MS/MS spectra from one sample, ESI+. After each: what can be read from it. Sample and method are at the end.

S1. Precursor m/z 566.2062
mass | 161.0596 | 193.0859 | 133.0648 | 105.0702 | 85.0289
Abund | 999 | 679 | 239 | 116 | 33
ion | C10H9O2+ | C11H13O3+ | C9H9O+ | C8H9+ | -
Result: Ion C23H36NO15+, likely [M+NH4]+ of C23H32O15; structure open. Observed at 160 s.

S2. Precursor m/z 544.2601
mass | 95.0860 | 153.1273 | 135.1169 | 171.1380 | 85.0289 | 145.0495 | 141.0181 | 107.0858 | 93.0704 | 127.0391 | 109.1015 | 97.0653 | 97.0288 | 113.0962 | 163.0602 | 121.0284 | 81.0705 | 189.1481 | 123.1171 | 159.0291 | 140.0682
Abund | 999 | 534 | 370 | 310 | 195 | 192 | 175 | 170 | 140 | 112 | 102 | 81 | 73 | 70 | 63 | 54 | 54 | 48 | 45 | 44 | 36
ion | C7H11+ | C10H17O+ | C10H15+ | C10H19O2+ | C4H5O2+ | C6H9O4+ | C6H5O4+ | C8H11+ | C7H9+ | C6H7O3+ | C8H13+ | C6H9O+ | C5H5O2+ | C7H13O+ | C6H11O5+ | C7H5O2+ | C6H9+ | C10H21O3+ | C9H15+ | C6H7O5+ | -
Result: Ion C22H42NO14+, likely [M+NH4]+ of C22H38O14; structure open. Observed at 174 s.

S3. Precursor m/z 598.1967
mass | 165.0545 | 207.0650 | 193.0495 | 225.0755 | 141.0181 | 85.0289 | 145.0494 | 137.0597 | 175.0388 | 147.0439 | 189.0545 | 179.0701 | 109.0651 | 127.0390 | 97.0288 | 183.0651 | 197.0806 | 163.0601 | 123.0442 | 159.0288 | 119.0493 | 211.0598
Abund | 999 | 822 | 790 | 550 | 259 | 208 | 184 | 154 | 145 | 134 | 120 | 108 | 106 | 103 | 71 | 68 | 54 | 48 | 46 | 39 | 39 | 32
ion | C9H9O3+ | C11H11O4+ | C10H9O4+ | C11H13O5+ | C6H5O4+ | C4H5O2+ | C6H9O4+ | C8H9O2+ | C10H7O3+ | C9H7O2+ | C11H9O3+ | C10H11O3+ | C7H9O+ | C6H7O3+ | C5H5O2+ | C9H11O4+ | C10H13O4+ | C6H11O5+ | C7H7O2+ | - | - | -
Result: Ion C23H36NO17+, likely [M+NH4]+ of C23H32O17; structure open. Observed at 166 s.

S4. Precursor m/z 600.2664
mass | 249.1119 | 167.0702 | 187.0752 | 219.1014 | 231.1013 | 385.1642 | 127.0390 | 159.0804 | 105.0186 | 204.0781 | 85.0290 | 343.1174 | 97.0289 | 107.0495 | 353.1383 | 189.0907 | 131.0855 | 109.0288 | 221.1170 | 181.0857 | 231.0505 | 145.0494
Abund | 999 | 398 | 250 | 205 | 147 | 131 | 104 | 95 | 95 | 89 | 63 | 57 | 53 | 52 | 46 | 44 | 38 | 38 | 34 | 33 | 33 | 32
ion | C14H17O4+ | C9H11O3+ | C12H11O2+ | C13H15O3+ | C14H15O3+ | - | C6H7O3+ | C11H11O+ | C3H5O4+ | - | C4H5O2+ | - | C5H5O2+ | C7H7O+ | - | C12H13O2+ | - | - | - | - | - | -
Result: Ion C28H42NO13+, likely [M+NH4]+ of C28H38O13; structure open. Observed at 202 s.

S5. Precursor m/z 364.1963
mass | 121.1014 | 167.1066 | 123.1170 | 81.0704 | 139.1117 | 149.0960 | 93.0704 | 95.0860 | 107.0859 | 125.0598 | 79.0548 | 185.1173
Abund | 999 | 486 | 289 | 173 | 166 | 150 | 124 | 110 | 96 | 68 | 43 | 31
ion | C9H13+ | C10H15O2+ | C9H15+ | C6H9+ | C9H15O+ | C10H13O+ | C7H9+ | C7H11+ | C8H11+ | C7H9O2+ | - | C10H17O3+
Result: [(2S,3R,4S,5S,6R)-3,4,5-trihydroxy-6-(hydroxymethyl)oxan-2-yl] (2E,6E)-8-hydroxy-2,6-dimethylocta-2,6-dienoate, C16H26O8, [M+NH4]+, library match (level 2). SMILES CC(=CCO)CCC=C(C)C(=O)OC1OC(CO)C(O)C(O)C1O A positional isomer or stereoisomer could give the same spectrum. Observed at 195 s.

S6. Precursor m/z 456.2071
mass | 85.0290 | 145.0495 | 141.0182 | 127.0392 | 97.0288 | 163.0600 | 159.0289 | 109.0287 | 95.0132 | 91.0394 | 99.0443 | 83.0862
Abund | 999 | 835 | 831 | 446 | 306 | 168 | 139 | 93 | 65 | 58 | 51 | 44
ion | C4H5O2+ | C6H9O4+ | C6H5O4+ | C6H7O3+ | C5H5O2+ | C6H11O5+ | C6H7O5+ | C6H5O2+ | C5H3O2+ | C3H7O3+ | C5H7O2+ | C6H11+
Result: Ion C18H34NO12+, likely [M+NH4]+ of C18H30O12; structure open. Likely class: Fatty Acyls. Observed at 200 s.

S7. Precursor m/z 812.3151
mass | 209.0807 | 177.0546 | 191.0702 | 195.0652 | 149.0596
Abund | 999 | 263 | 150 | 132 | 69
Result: No confident match or formula. Observed at 171 s.

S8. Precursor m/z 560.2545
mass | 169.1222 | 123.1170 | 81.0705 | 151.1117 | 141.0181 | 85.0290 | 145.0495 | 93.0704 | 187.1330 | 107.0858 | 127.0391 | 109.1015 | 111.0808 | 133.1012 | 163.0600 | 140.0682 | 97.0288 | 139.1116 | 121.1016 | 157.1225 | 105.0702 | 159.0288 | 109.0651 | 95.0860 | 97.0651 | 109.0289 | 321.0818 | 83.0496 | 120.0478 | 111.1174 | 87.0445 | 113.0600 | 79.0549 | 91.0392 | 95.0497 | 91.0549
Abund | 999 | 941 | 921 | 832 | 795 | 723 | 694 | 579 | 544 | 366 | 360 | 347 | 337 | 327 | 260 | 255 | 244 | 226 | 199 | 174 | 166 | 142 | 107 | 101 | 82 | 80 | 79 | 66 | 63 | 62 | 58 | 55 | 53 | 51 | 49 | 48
ion | C10H17O2+ | C9H15+ | C6H9+ | C10H15O+ | C6H5O4+ | C4H5O2+ | C6H9O4+ | C7H9+ | C10H19O3+ | C8H11+ | C6H7O3+ | C8H13+ | C7H11O+ | C10H13+ | C6H11O5+ | - | C5H5O2+ | C9H15O+ | C9H13+ | C9H17O2+ | C8H9+ | C6H7O5+ | C7H9O+ | C7H11+ | C6H9O+ | C6H5O2+ | - | C5H7O+ | - | C8H15+ | C4H7O2+ | C6H9O2+ | C6H7+ | C3H7O3+ | C6H7O+ | C7H7+
Result: Ion C22H42NO15+, likely [M+NH4]+ of C22H38O15; structure open. Observed at 151 s.

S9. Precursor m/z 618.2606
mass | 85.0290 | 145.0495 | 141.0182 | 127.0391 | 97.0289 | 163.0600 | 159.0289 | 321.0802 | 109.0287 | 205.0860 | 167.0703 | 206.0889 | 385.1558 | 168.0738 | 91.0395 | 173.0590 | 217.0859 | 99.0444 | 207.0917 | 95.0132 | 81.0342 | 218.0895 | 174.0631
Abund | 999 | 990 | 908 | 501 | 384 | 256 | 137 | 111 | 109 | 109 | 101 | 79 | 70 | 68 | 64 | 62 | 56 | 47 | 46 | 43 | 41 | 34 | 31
ion | C4H5O2+ | C6H9O4+ | C6H5O4+ | C6H7O3+ | C5H5O2+ | C6H11O5+ | C6H7O5+ | - | C6H5O2+ | C12H13O3+ | C9H11O3+ | - | - | - | C3H7O3+ | C11H9O2+ | C13H13O3+ | C5H7O2+ | - | C5H3O2+ | C5H5O+ | - | -
Result: Ion C24H44NO17+, likely [M+NH4]+ of C24H40O17; structure open. Observed at 187 s.

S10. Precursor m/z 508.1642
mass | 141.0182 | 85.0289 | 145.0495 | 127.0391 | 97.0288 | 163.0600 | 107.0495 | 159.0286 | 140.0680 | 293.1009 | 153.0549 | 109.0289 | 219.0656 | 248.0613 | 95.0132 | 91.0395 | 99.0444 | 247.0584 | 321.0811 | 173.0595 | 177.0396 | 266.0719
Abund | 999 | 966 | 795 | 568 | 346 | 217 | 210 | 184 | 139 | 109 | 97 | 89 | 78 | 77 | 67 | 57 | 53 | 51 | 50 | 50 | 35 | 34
ion | C6H5O4+ | C4H5O2+ | C6H9O4+ | C6H7O3+ | C5H5O2+ | C6H11O5+ | C7H7O+ | C6H7O5+ | - | - | C8H9O3+ | C6H5O2+ | C12H11O4+ | C5H14NO10+ | C5H3O2+ | C3H7O3+ | C5H7O2+ | - | C12H17O10+ | C11H9O2+ | - | -
Result: Ion C20H30NO14+, likely [M+NH4]+ of C20H26O14; structure open. Observed at 153 s.

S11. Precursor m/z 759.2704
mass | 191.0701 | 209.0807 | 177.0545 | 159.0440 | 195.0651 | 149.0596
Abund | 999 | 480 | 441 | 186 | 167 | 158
ion | C11H11O3+ | C11H13O4+ | C10H9O3+ | C10H7O2+ | C10H11O4+ | C9H9O2+
Result: C34H47O19+ fits the precursor and fragments; [M+H]+ of C34H46O19. Structure not assigned. Observed at 170 s.

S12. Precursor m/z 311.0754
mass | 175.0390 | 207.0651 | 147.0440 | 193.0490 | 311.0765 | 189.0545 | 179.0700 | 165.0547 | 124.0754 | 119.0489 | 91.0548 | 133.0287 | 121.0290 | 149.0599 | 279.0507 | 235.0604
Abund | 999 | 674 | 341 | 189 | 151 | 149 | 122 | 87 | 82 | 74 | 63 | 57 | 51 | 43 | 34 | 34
ion | C10H7O3+ | C11H11O4+ | C9H7O2+ | C10H9O4+ | C14H15O8+ (precursor) | C11H9O3+ | C10H11O3+ | C9H9O3+ | - | C8H7O+ | C7H7+ | C8H5O2+ | C7H5O2+ | C9H9O2+ | - | -
Result: Composition C14H15O8+; not identified further. Observed at 162 s.

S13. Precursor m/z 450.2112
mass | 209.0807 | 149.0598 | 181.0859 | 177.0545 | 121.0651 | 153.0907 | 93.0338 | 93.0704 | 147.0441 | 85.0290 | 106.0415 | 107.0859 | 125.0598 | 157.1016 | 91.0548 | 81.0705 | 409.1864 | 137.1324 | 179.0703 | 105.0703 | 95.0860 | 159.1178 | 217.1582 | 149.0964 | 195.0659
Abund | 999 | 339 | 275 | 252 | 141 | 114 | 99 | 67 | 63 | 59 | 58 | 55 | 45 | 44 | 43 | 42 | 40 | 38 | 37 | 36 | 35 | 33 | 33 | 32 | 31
ion | C11H13O4+ | C9H9O2+ | C10H13O3+ | C10H9O3+ | C8H9O+ | C9H13O2+ | C6H5O+ | C7H9+ | C9H7O2+ | C4H5O2+ | - | C8H11+ | C7H9O2+ | C12H13+ | C7H7+ | C6H9+ | - | - | - | - | - | - | - | - | -
Result: Ion C23H32NO8+, likely [M+NH4]+ of C23H28O8; structure open. Observed at 185 s.

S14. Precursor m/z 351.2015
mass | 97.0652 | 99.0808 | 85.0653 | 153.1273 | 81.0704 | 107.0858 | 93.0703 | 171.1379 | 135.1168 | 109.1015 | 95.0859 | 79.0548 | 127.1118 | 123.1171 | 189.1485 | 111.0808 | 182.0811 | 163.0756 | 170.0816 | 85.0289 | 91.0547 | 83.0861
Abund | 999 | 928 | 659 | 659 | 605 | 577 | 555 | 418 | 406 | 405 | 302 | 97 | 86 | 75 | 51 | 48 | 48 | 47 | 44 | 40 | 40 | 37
ion | C6H9O+ | C6H11O+ | C5H9O+ | C10H17O+ | C6H9+ | C8H11+ | C7H9+ | C10H19O2+ | C10H15+ | C8H13+ | C7H11+ | C6H7+ | C8H15O+ | C9H15+ | C10H21O3+ | C7H11O+ | - | C10H11O2+ | - | C4H5O2+ | C7H7+ | -
Result: Ion formula probably C16H31O8+. Observed at 176 s.

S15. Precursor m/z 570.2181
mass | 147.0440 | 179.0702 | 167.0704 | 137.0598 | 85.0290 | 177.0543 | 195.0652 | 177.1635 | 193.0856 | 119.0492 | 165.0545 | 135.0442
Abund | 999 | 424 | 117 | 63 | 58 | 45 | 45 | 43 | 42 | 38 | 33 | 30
ion | C9H7O2+ | C10H11O3+ | C9H11O3+ | C8H9O2+ | C4H5O2+ | C10H9O3+ | C10H11O4+ | - | - | C8H7O+ | C9H9O3+ | C8H7O2+
Result: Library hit: Prinsepiol-4-O-Beta-D-Glucopyranoside; C26H32O13; [M+NH4]+; COc1cc(C2OCC3(O)C(c4ccc(OC5OC(CO)C(O)C(O)C5O)c(OC)c4)OCC23O)ccc1O. No standard was run, so an isomer is possible. Observed at 188 s.

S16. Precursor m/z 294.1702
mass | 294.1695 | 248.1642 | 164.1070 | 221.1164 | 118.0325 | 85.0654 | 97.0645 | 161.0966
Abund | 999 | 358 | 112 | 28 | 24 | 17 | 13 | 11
ion | C16H24NO4+ (precursor) | C15H22NO2+ | C10H14NO+ | - | - | C5H9O+ | - | -
Result: Ion formula probably C16H24NO4+. Observed at 126 s.

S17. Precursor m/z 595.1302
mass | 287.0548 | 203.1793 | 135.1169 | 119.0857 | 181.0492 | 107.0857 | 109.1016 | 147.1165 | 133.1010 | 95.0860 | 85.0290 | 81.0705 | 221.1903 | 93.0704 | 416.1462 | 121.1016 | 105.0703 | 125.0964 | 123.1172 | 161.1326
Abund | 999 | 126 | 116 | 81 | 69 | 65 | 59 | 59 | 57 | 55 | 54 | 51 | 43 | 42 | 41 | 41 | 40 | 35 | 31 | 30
ion | C15H11O6+ | - | C10H15+ | C9H11+ | C9H9O4+ | C8H11+ | C8H13+ | C11H15+ | C10H13+ | C7H11+ | C4H5O2+ | C6H9+ | - | C7H9+ | - | C9H13+ | - | - | - | -
Result: Ion C26H27O16+, likely [M+H]+ of C26H26O16; structure open. Observed at 203 s.

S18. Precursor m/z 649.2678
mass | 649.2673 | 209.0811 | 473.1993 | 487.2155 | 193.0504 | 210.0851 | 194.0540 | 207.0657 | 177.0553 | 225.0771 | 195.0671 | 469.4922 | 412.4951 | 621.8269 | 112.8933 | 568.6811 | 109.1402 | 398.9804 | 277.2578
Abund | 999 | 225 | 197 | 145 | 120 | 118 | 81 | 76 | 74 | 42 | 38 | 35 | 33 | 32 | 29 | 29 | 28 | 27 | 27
ion | C27H46NaO16+ (precursor) | C11H13O4+ | C20H34NaO11+ | C21H36NaO11+ | C10H9O4+ | - | - | C11H11O4+ | C10H9O3+ | - | - | - | - | - | - | - | - | - | -
Result: Ion C27H46NaO16+, likely [M+Na]+ of C27H46O16; structure open. Another ion of the same compound would help confirm this. Observed at 191 s.

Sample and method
Species: Stachytarpheta cayennensis
Instrument: Q Exactive
This injection: latitude and longitude as deposited: 21.62 N, 158.02 W; method: C18 reverse phase, positive mode, Q Exactive; extract: methanol-water (4:1); material: plant
Dataset: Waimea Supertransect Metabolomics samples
Keywords: Hawaii, Waimea Supertransect, water (DOM), soil/sediment, insects, plant
